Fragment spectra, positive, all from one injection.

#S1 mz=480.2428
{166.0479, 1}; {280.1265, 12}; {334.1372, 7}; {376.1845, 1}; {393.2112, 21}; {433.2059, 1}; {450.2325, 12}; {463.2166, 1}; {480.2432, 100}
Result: Ion C20H35N5NaO7+, likely [M+Na]+ of C20H35N5O7; structure open. RT = 1.8 min.
Peaks:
  480.2432 precursor
  463.2166 C20H32N4NaO7+ loss of NH3
  450.2325 C19H33N5NaO6+ loss of CH2O
  393.2112 C17H30N4NaO5+ loss of C3H5NO2

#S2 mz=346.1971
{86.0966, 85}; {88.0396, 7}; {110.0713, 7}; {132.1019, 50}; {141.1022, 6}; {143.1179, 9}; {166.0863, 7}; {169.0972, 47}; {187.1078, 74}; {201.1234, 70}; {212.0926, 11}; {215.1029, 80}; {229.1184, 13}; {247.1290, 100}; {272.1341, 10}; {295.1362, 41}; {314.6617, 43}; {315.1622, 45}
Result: Ion C15H28N3O6+, likely [M+H]+ of C15H27N3O6; structure open. Likely class: Polypeptides. RT = 1.8 min.
Peaks:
  247.1290 C10H19N2O5+ loss of C5H9NO
  229.1184 C10H17N2O4+
  215.1029 C9H15N2O4+
  212.0926 C10H14NO4+
  201.1234 C9H17N2O3+
  187.1078 C8H15N2O3+
  169.0972 C8H13N2O2+
  166.0863 C9H12NO2+
  143.1179 C7H15N2O+
  141.1022 C7H13N2O+
  132.1019 C6H14NO2+
  110.0713 C5H8N3+
  88.0396 C3H6NO2+
  86.0966 C5H12N+
Candidates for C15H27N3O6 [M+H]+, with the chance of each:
  Val-Asp-Ile, CCC(C)C(NC(=O)C(CC(=O)O)NC(=O)C(N)C(C)C)C(=O)O, p=6%
  Asp-Val-Ile, CCC(C)C(NC(=O)C(NC(=O)C(N)CC(=O)O)C(C)C)C(=O)O, p=4%
  Leu-Asp-Val, CC(C)CC(N)C(=O)NC(CC(=O)O)C(=O)NC(C(=O)O)C(C)C, p=4%
  Val-Asp-Leu, CC(C)CC(NC(=O)C(CC(=O)O)NC(=O)C(N)C(C)C)C(=O)O, p=3%
  Asp-Val-Leu, CC(C)CC(NC(=O)C(NC(=O)C(N)CC(=O)O)C(C)C)C(=O)O, p=3%
  other, p=80%

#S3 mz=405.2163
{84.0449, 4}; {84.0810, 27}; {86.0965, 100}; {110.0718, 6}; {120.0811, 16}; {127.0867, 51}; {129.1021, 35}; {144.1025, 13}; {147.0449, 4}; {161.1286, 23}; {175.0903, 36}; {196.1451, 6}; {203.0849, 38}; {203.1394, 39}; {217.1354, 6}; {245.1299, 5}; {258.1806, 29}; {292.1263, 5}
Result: Ion C17H33N4O5S+, likely [M+H]+ of C17H32N4O5S; structure open. Likely class: Polypeptides. RT = 1.8 min.
Peaks:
  258.1806 C12H24N3O3+
  203.1394 C9H19N2O3+
  196.1451 C10H18N3O+
  175.0903 C7H15N2OS+
  161.1286 C7H17N2O2+
  144.1025 C7H14NO2+
  129.1021 C6H13N2O+
  127.0867 C6H11N2O+
  120.0811 C8H10N+
  110.0718 C5H8N3+
  86.0965 C5H12N+
  84.0810 C5H10N+
  84.0449 C4H6NO+

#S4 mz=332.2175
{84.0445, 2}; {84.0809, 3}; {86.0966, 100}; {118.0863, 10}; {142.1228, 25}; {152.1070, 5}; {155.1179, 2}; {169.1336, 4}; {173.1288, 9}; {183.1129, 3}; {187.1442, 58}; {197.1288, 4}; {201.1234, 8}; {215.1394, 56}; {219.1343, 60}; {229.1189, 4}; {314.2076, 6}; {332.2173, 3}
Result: Ion C15H30N3O5+, likely [M+H]+ of C15H29N3O5; structure open. Likely class: Polypeptides. RT = 1.8 min.
Peaks:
  332.2173 precursor
  314.2076 C15H28N3O4+ loss of H2O
  229.1189 C10H17N2O4+
  219.1343 C9H19N2O4+
  215.1394 C10H19N2O3+
  201.1234 C9H17N2O3+
  197.1288 C10H17N2O2+
  187.1442 C9H19N2O2+
  173.1288 C8H17N2O2+
  169.1336 C9H17N2O+
  152.1070 C9H14NO+
  142.1228 C8H16NO+
  118.0863 C5H12NO2+
  86.0966 C5H12N+
Candidates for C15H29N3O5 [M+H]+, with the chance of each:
  Ile-Thr-Val, CCC(C)C(N)C(=O)NC(C(=O)NC(C(=O)O)C(C)C)C(C)O, p=28%
  Leu-Thr-Val, CC(C)CC(N)C(=O)NC(C(=O)NC(C(=O)O)C(C)C)C(C)O, p=18%
  other, p=54%

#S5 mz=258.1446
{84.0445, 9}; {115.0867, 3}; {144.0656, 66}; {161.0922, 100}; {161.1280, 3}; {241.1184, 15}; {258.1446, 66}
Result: The ion is C11H20N3O4+. Likely class: Carboxylic acids and derivatives. RT = 1.9 min.
Peaks:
  258.1446 precursor
  241.1184 C11H17N2O4+ loss of NH3
  161.0922 C6H13N2O3+ loss of C5H7NO
  144.0656 C6H10NO3+
  84.0445 C4H6NO+

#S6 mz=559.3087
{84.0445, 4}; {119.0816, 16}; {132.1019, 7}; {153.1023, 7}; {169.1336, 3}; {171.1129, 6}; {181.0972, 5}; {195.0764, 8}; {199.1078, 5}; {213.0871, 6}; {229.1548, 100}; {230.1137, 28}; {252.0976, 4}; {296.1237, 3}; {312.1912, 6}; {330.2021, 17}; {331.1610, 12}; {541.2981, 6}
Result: Ion C24H43N6O9+, likely [M+H]+ of C24H42N6O9; structure open. RT = 1.9 min.
Peaks:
  541.2981 C24H41N6O8+ loss of H2O
  331.1610 C13H23N4O6+
  330.2021 C15H28N3O5+
  312.1912 C15H26N3O4+
  252.0976 C11H14N3O4+
  230.1137 C9H16N3O4+
  229.1548 C11H21N2O3+
  213.0871 C9H13N2O4+
  199.1078 C9H15N2O3+
  195.0764 C9H11N2O3+
  181.0972 C9H13N2O2+
  171.1129 C8H15N2O2+
  153.1023 C8H13N2O+
  132.1019 C6H14NO2+
  119.0816 C4H11N2O2+
  84.0445 C4H6NO+

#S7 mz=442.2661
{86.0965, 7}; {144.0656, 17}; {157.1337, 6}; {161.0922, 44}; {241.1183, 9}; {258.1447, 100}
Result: Ion C20H36N5O6+, likely [M+H]+ of C20H35N5O6; structure open. RT = 1.9 min.
Peaks:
  258.1447 C11H20N3O4+
  241.1183 C11H17N2O4+
  161.0922 C6H13N2O3+
  157.1337 C8H17N2O+
  144.0656 C6H10NO3+
  86.0965 C5H12N+

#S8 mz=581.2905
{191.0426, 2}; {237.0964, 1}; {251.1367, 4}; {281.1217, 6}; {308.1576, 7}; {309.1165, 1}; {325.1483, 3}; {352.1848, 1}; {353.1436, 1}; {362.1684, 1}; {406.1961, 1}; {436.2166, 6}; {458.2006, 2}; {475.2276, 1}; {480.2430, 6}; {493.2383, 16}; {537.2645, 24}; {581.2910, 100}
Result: Ion C24H42N6NaO9+, likely [M+Na]+ of C24H42N6O9; structure open. RT = 1.9 min.
Peaks:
  581.2910 precursor
  493.2383 C20H34N6NaO7+ loss of C4H8O2
  480.2430 C20H35N5NaO7+
  475.2276 C20H32N6NaO6+
  436.2166 C18H31N5NaO6+
  353.1436 C13H22N4NaO6+
  352.1848 C15H27N3NaO5+
  251.1367 C11H20N2NaO3+
  191.0426 C7H8N2NaO3+

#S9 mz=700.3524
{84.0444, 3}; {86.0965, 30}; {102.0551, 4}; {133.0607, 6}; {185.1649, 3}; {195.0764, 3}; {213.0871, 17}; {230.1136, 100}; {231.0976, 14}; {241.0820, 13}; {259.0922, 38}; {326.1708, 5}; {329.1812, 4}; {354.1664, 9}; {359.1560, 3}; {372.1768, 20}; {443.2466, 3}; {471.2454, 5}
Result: Ion C30H50N7O12+, likely [M+H]+ of C30H49N7O12; structure open. Likely class: Carboxylic acids and derivatives. RT = 1.9 min.
Peaks:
  326.1708 C15H24N3O5+
  259.0922 C10H15N2O6+
  241.0820 C10H13N2O5+
  231.0976 C9H15N2O5+
  230.1136 C9H16N3O4+
  213.0871 C9H13N2O4+
  133.0607 C4H9N2O3+
  86.0965 C5H12N+
Candidates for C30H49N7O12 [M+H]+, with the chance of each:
  CCC(C)C(NC(=O)C(CCC(=O)O)NC(=O)C(N)CCC(=O)O)C(=O)NC(C(=O)N1CCCC1C(=O)NC(CC(N)=O)C(=O)O)C(C)C, p=49%
  other, p=51%

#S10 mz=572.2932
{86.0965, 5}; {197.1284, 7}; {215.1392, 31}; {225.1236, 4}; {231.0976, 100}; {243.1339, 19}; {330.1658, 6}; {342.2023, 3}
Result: Ion C25H42N5O10+, likely [M+H]+ of C25H41N5O10; structure open. RT = 1.9 min.
Peaks:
  330.1658 C14H24N3O6+
  243.1339 C11H19N2O4+
  231.0976 C9H15N2O5+
  215.1392 C10H19N2O3+
  197.1284 C10H17N2O2+
  86.0965 C5H12N+
Candidates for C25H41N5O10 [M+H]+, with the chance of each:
  CCC(C)C(NC(=O)C(N)CCC(=O)O)C(=O)NC(C(=O)N1CCCC1C(=O)NC(CC(=O)O)C(=O)O)C(C)C (in silico), p=6%
  CC(C)CC(NC(=O)C(N)CCC(=O)O)C(=O)NC(C(=O)N1CCCC1C(=O)NC(CC(=O)O)C(=O)O)C(C)C (in silico), p=4%
  other, p=90%

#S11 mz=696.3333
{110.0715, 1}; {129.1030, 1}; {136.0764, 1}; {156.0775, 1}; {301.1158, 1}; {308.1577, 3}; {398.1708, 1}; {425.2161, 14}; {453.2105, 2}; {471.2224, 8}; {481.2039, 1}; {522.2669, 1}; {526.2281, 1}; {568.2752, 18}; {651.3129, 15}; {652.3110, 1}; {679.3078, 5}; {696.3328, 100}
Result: Ion C32H47N7NaO9+, likely [M+Na]+ of C32H47N7O9; structure open. RT = 1.9 min.
Peaks:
  696.3328 precursor
  679.3078 C32H44N6NaO9+ loss of NH3
  651.3129 C31H44N6NaO8+ loss of CH3NO
  136.0764 C8H10NO+
  129.1030 C6H13N2O+
  110.0715 C5H8N3+
Candidates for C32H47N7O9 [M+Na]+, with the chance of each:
  CC(N)C(=O)NC(C(=O)N1CCCC1C(=O)NC(Cc1ccc(O)cc1)C(=O)N1CCCC1C(=O)NC(CCC(N)=O)C(=O)O)C(C)C, p=43%
  CC(=O)NCCCCC(N)C(=O)N1CCCC1C(=O)NC(Cc1ccc(O)cc1)C(=O)N1CCCC1C(=O)NC(CCC(N)=O)C(=O)O (in silico), p=5%
  other, p=52%

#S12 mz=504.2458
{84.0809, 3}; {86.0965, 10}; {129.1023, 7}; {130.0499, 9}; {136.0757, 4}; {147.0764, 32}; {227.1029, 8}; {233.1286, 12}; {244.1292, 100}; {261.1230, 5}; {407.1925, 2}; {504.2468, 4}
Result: The ion is C24H34N5O7+. Likely class: Polypeptides. RT = 1.9 min.
Peaks:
  504.2468 precursor
  261.1230 C14H17N2O3+
  244.1292 C10H18N3O4+
  233.1286 C13H17N2O2+
  227.1029 C10H15N2O4+
  147.0764 C5H11N2O3+
  136.0757 C8H10NO+
  130.0499 C5H8NO3+
  129.1023 C6H13N2O+
  86.0965 C5H12N+

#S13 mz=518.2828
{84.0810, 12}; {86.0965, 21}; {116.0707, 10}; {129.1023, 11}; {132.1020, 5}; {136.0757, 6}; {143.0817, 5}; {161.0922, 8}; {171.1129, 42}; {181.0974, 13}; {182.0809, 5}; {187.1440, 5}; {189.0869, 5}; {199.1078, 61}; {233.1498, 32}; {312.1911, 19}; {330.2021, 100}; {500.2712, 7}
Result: Ion C22H40N5O9+, likely [M+H]+ of C22H39N5O9; structure open. Likely class: Polypeptides. RT = 1.9 min.
Peaks:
  500.2712 C22H38N5O8+ loss of H2O
  330.2021 C15H28N3O5+
  312.1911 C15H26N3O4+
  233.1498 C10H21N2O4+
  199.1078 C9H15N2O3+
  189.0869 C7H13N2O4+
  187.1440 C9H19N2O2+
  182.0809 C9H12NO3+
  181.0974 C9H13N2O2+
  171.1129 C8H15N2O2+
  161.0922 C6H13N2O3+
  143.0817 C6H11N2O2+
  136.0757 C8H10NO+
  132.1020 C6H14NO2+
  129.1023 C6H13N2O+
  116.0707 C5H10NO2+
  86.0965 C5H12N+
  84.0810 C5H10N+

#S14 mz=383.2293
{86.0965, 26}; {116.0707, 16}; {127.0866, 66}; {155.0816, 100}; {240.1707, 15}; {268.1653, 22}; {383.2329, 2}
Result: Ion C18H31N4O5+, likely [M+H]+ of C18H30N4O5; structure open. Likely class: Polypeptides. RT = 1.9 min.
Peaks:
  383.2329 precursor
  268.1653 C13H22N3O3+
  240.1707 C12H22N3O2+
  155.0816 C7H11N2O2+
  127.0866 C6H11N2O+
  116.0707 C5H10NO2+
  86.0965 C5H12N+
Candidates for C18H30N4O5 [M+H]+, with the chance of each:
  CCC(C)C(NC(=O)C1CCCN1C(=O)CN)C(=O)N1CCCC1C(=O)O, p=18%
  CC(C)CC(NC(=O)C1CCCN1C(=O)CN)C(=O)N1CCCC1C(=O)O (in silico), p=8%
  other, p=74%

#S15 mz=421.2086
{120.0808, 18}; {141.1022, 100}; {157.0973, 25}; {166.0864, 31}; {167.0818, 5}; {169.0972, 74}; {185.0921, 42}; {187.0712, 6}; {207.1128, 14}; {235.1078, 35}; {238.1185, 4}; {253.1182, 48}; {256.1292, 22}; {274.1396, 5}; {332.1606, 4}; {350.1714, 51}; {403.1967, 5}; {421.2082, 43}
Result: Ion C20H29N4O6+, likely [M+H]+ of C20H28N4O6; structure open. RT = 1.9 min.
Peaks:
  421.2082 precursor
  403.1967 C20H27N4O5+ loss of H2O
  350.1714 C17H24N3O5+ loss of C3H5NO
  274.1396 C11H20N3O5+
  256.1292 C11H18N3O4+
  253.1182 C12H17N2O4+
  235.1078 C12H15N2O3+
  207.1128 C11H15N2O2+
  187.0712 C7H11N2O4+
  185.0921 C8H13N2O3+
  169.0972 C8H13N2O2+
  167.0818 C8H11N2O2+
  166.0864 C9H12NO2+
  157.0973 C7H13N2O2+
  141.1022 C7H13N2O+
  120.0808 C8H10N+
Candidates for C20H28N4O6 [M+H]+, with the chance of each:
  CC(N)C(=O)N1CCCC1C(=O)NC(CO)C(=O)NC(Cc1ccccc1)C(=O)O (in silico), p=22%
  other, p=78%

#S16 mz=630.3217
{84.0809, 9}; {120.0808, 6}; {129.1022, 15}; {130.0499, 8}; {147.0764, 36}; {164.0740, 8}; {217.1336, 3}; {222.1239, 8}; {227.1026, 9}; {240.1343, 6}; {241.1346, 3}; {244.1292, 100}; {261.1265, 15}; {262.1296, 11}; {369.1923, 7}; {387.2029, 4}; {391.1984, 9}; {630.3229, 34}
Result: Ion C30H44N7O8+, likely [M+H]+ of C30H43N7O8; structure open. Likely class: Polypeptides. RT = 1.9 min.
Peaks:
  630.3229 precursor
  391.1984 C19H27N4O5+
  244.1292 C10H18N3O4+
  240.1343 C11H18N3O3+
  227.1026 C10H15N2O4+
  222.1239 C11H16N3O2+
  147.0764 C5H11N2O3+
  130.0499 C5H8NO3+
  129.1022 C6H13N2O+
  120.0808 C8H10N+
  84.0809 C5H10N+
Candidates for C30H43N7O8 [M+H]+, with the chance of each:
  NCCCCC(NC(=O)C1CCC(=O)N1)C(=O)NC(Cc1ccccc1)C(=O)N1CCCC1C(=O)NC(CCC(N)=O)C(=O)O (in silico), p=23%
  other, p=77%

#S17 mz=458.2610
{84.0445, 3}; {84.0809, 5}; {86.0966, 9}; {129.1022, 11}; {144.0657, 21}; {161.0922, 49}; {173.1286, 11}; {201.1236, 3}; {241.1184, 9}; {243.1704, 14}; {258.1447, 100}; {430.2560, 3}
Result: Ion C20H36N5O7+, likely [M+H]+ of C20H35N5O7; structure open. Likely class: Carboxylic acids and derivatives. RT = 2.0 min.
Peaks:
  258.1447 C11H20N3O4+
  243.1704 C12H23N2O3+
  241.1184 C11H17N2O4+
  173.1286 C8H17N2O2+
  161.0922 C6H13N2O3+
  144.0657 C6H10NO3+
  129.1022 C6H13N2O+
  86.0966 C5H12N+
  84.0809 C5H10N+

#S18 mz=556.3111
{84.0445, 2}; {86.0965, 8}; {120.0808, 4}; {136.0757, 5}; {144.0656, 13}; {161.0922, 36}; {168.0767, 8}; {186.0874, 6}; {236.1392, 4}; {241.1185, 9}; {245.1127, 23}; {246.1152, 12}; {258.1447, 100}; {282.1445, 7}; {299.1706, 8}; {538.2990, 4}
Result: Ion C24H42N7O8+, likely [M+H]+ of C24H41N7O8; structure open. Likely class: Polypeptides. RT = 2.0 min.
Peaks:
  538.2990 C24H40N7O7+ loss of H2O
  282.1445 C13H20N3O4+
  258.1447 C11H20N3O4+
  245.1127 C10H17N2O5+
  241.1185 C11H17N2O4+
  186.0874 C7H12N3O3+
  168.0767 C7H10N3O2+
  161.0922 C6H13N2O3+
  144.0656 C6H10NO3+
  136.0757 C8H10NO+
  86.0965 C5H12N+

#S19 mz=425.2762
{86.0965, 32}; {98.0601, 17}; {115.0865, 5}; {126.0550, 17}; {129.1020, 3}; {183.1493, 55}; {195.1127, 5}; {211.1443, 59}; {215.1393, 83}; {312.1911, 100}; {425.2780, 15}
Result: Ion C21H37N4O5+, likely [M+H]+ of C21H36N4O5; structure open. Likely class: Polypeptides. RT = 2.0 min.
Peaks:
  425.2780 precursor
  312.1911 C15H26N3O4+
  215.1393 C10H19N2O3+
  211.1443 C11H19N2O2+
  195.1127 C10H15N2O2+
  183.1493 C10H19N2O+
  126.0550 C6H8NO2+
  115.0865 C5H11N2O+
  98.0601 C5H8NO+
  86.0965 C5H12N+
Candidates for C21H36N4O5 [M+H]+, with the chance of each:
  CCC(C)C(N)C(=O)N1CCCC1C(=O)N1CCCC1C(=O)NC(C(=O)O)C(C)C (in silico), p=12%
  CC(C)CC(N)C(=O)N1CCCC1C(=O)N1CCCC1C(=O)NC(C(=O)O)C(C)C (in silico), p=8%
  other, p=80%

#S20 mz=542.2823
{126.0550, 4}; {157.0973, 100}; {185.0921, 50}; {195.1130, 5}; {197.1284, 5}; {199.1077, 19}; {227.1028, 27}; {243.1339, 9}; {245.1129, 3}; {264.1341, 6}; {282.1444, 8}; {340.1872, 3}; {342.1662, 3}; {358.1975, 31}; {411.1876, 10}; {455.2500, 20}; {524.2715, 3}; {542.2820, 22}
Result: Ion C24H40N5O9+, likely [M+H]+ of C24H39N5O9; structure open. Likely class: Polypeptides. RT = 2.0 min.
Peaks:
  542.2820 precursor
  455.2500 C21H35N4O7+ loss of C3H5NO2
  411.1876 C18H27N4O7+
  358.1975 C16H28N3O6+
  282.1444 C13H20N3O4+
  264.1341 C13H18N3O3+
  243.1339 C11H19N2O4+
  227.1028 C10H15N2O4+
  199.1077 C9H15N2O3+
  197.1284 C10H17N2O2+
  195.1130 C10H15N2O2+
  185.0921 C8H13N2O3+
  157.0973 C7H13N2O2+
Candidates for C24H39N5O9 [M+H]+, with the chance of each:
  CC(C)CC(NC(=O)C(CCC(=O)O)NC(=O)C1CCCN1C(=O)C1CCCN1C(=O)C(N)CO)C(=O)O (in silico), p=12%
  CCC(C)C(NC(=O)C(CCC(=O)O)NC(=O)C1CCCN1C(=O)C1CCCN1C(=O)C(N)CO)C(=O)O (in silico), p=8%
  other, p=80%

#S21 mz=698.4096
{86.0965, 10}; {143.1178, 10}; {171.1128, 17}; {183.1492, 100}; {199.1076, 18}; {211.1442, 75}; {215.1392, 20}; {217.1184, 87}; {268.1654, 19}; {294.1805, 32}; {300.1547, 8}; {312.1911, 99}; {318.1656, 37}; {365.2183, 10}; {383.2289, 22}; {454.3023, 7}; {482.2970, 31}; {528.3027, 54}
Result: Ion C32H56N7O10+, likely [M+H]+ of C32H55N7O10; structure open. Likely class: Polypeptides. RT = 2.0 min.
Peaks:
  528.3027 C24H42N5O8+
  318.1656 C13H24N3O6+
  312.1911 C15H26N3O4+
  300.1547 C13H22N3O5+
  294.1805 C15H24N3O3+
  268.1654 C13H22N3O3+
  217.1184 C9H17N2O4+
  215.1392 C10H19N2O3+
  211.1442 C11H19N2O2+
  199.1076 C9H15N2O3+
  183.1492 C10H19N2O+
  171.1128 C8H15N2O2+
  143.1178 C7H15N2O+
  86.0965 C5H12N+

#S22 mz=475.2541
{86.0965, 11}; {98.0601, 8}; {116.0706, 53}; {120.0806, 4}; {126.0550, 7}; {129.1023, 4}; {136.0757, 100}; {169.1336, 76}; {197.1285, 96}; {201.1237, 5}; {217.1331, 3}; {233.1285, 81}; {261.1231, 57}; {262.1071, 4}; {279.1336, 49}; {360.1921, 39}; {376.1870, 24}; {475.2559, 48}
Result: Ion C24H35N4O6+, likely [M+H]+ of C24H34N4O6; structure open. Likely class: Polypeptides. RT = 2.0 min.
Peaks:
  475.2559 precursor
  376.1870 C19H26N3O5+ loss of C5H9NO
  360.1921 C19H26N3O4+
  279.1336 C14H19N2O4+
  262.1071 C14H16NO4+
  261.1231 C14H17N2O3+
  233.1285 C13H17N2O2+
  201.1237 C9H17N2O3+
  197.1285 C10H17N2O2+
  169.1336 C9H17N2O+
  136.0757 C8H10NO+
  126.0550 C6H8NO2+
  116.0706 C5H10NO2+
  98.0601 C5H8NO+
  86.0965 C5H12N+
Candidates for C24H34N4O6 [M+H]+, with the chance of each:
  CC(C)C(N)C(=O)N1CCCC1C(=O)NC(Cc1ccc(O)cc1)C(=O)N1CCCC1C(=O)O (in silico), p=23%
  other, p=77%

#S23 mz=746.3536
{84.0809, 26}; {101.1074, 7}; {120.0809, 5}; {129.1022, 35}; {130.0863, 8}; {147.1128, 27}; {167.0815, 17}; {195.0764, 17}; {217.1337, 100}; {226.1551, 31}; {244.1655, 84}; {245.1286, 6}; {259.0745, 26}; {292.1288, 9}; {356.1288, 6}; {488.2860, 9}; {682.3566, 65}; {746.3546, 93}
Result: Ion C35H52N7O9S+, likely [M+H]+ of C35H51N7O9S; structure open. Likely class: Polypeptides. RT = 2.0 min.
Peaks:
  746.3546 precursor
  292.1288 C14H18N3O4+
  245.1286 C14H17N2O2+
  244.1655 C11H22N3O3+
  226.1551 C11H20N3O2+
  217.1337 C13H17N2O+
  195.0764 C9H11N2O3+
  167.0815 C8H11N2O2+
  147.1128 C6H15N2O2+
  130.0863 C6H12NO2+
  129.1022 C6H13N2O+
  120.0809 C8H10N+
  101.1074 C5H13N2+
  84.0809 C5H10N+
Candidates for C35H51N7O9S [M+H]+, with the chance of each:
  CS(=O)CCC(NC(=O)C1CCC(=O)N1)C(=O)N1CCCC1C(=O)NC(Cc1ccccc1)C(=O)N1CCCC1C(=O)NC(CCCCN)C(=O)O (in silico), p=21%
  other, p=79%

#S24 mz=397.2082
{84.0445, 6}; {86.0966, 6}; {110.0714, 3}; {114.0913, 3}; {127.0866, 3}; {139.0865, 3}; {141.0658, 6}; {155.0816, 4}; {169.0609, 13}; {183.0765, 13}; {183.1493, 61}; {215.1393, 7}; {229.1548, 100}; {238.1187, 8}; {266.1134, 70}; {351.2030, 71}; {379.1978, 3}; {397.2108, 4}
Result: Ion C18H29N4O6+, likely [M+H]+ of C18H28N4O6; structure open. Likely class: Polypeptides. RT = 2.0 min.
Peaks:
  397.2108 precursor
  351.2030 C17H27N4O4+ loss of CH2O2
  266.1134 C12H16N3O4+
  238.1187 C11H16N3O3+
  229.1548 C11H21N2O3+
  215.1393 C10H19N2O3+
  183.1493 C10H19N2O+
  183.0765 C8H11N2O3+
  169.0609 C7H9N2O3+
  141.0658 C6H9N2O2+
  86.0966 C5H12N+
  84.0445 C4H6NO+
Candidates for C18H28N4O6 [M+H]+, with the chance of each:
  CCC(C)C(NC(=O)C1CCCN1C(=O)CNC(=O)C1CCC(=O)N1)C(=O)O (in silico), p=18%
  CC(C)CC(NC(=O)C1CCCN1C(=O)CNC(=O)C1CCC(=O)N1)C(=O)O (in silico), p=5%
  other, p=77%

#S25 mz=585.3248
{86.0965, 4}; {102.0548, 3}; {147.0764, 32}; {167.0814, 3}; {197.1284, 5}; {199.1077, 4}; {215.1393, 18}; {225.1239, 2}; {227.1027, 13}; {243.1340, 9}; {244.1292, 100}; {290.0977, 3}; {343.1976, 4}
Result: Ion C26H45N6O9+, likely [M+H]+ of C26H44N6O9; structure open. RT = 2.0 min.
Peaks:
  244.1292 C10H18N3O4+
  243.1340 C11H19N2O4+
  227.1027 C10H15N2O4+
  215.1393 C10H19N2O3+
  199.1077 C9H15N2O3+
  197.1284 C10H17N2O2+
  147.0764 C5H11N2O3+

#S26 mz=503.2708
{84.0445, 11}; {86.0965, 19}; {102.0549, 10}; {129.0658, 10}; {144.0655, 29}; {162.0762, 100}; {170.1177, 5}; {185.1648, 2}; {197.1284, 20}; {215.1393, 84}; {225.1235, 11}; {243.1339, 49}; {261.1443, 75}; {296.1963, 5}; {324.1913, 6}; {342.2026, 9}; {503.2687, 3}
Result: Ion C22H39N4O9+, likely [M+H]+ of C22H38N4O9; structure open. Likely class: Polypeptides. RT = 2.0 min.
Peaks:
  503.2687 precursor
  342.2026 C16H28N3O5+
  324.1913 C16H26N3O4+
  296.1963 C15H26N3O3+
  261.1443 C11H21N2O5+
  243.1339 C11H19N2O4+
  225.1235 C11H17N2O3+
  215.1393 C10H19N2O3+
  197.1284 C10H17N2O2+
  170.1177 C9H16NO2+
  162.0762 C6H12NO4+
  144.0655 C6H10NO3+
  129.0658 C5H9N2O2+
  102.0549 C4H8NO2+
  86.0965 C5H12N+
  84.0445 C4H6NO+

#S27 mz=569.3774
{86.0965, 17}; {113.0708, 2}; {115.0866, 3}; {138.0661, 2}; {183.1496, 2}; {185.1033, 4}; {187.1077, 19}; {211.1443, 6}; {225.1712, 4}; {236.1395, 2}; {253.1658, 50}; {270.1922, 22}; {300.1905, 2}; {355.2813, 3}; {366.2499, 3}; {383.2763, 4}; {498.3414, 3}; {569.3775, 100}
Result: Ion C26H49N8O6+, likely [M+H]+ of C26H48N8O6; structure open. Likely class: Polypeptides. RT = 2.1 min.
Peaks:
  569.3775 precursor
  498.3414 C23H44N7O5+ loss of C3H5NO
  383.2763 C18H35N6O3+
  366.2499 C18H32N5O3+
  355.2813 C17H35N6O2+
  270.1922 C12H24N5O2+
  225.1712 C11H21N4O+
  211.1443 C11H19N2O2+
  187.1077 C8H15N2O3+
  185.1033 C7H13N4O2+
  183.1496 C10H19N2O+
  115.0866 C5H11N2O+
  113.0708 C5H9N2O+
  86.0965 C5H12N+

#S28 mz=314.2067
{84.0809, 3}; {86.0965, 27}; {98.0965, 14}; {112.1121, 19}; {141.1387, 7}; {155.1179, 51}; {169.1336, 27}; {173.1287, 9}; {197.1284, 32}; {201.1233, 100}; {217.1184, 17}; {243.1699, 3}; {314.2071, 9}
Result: The ion is C15H28N3O4+. Likely class: Carboxylic acids and derivatives. RT = 2.1 min.
Peaks:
  314.2071 precursor
  217.1184 C9H17N2O4+ loss of C6H11N
  201.1233 C9H17N2O3+
  197.1284 C10H17N2O2+
  173.1287 C8H17N2O2+
  169.1336 C9H17N2O+
  155.1179 C8H15N2O+
  141.1387 C8H17N2+
  112.1121 C7H14N+
  98.0965 C6H12N+
  86.0965 C5H12N+

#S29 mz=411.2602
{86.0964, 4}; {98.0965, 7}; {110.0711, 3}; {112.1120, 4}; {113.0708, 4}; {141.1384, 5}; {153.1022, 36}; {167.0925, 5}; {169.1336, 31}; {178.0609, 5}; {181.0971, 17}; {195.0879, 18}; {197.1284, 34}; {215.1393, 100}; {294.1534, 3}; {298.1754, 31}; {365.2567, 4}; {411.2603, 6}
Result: Ion C20H35N4O5+, likely [M+H]+ of C20H34N4O5; structure open. RT = 2.1 min.
Peaks:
  411.2603 precursor
  365.2567 C19H33N4O3+ loss of CH2O2
  298.1754 C14H24N3O4+
  215.1393 C10H19N2O3+
  197.1284 C10H17N2O2+
  195.0879 C8H11N4O2+
  181.0971 C9H13N2O2+
  178.0609 C8H8N3O2+
  169.1336 C9H17N2O+
  167.0925 C7H11N4O+
  153.1022 C8H13N2O+
  141.1384 C8H17N2+
  112.1120 C7H14N+
  98.0965 C6H12N+

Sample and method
Sample origin: Bacillus subtilis
Instrument: Q-Exactive
Project: SystemWide MS course MZmine-GNPS tutorial Test Data
Keywords: Metabolomics, MZmine, GNPS, test data
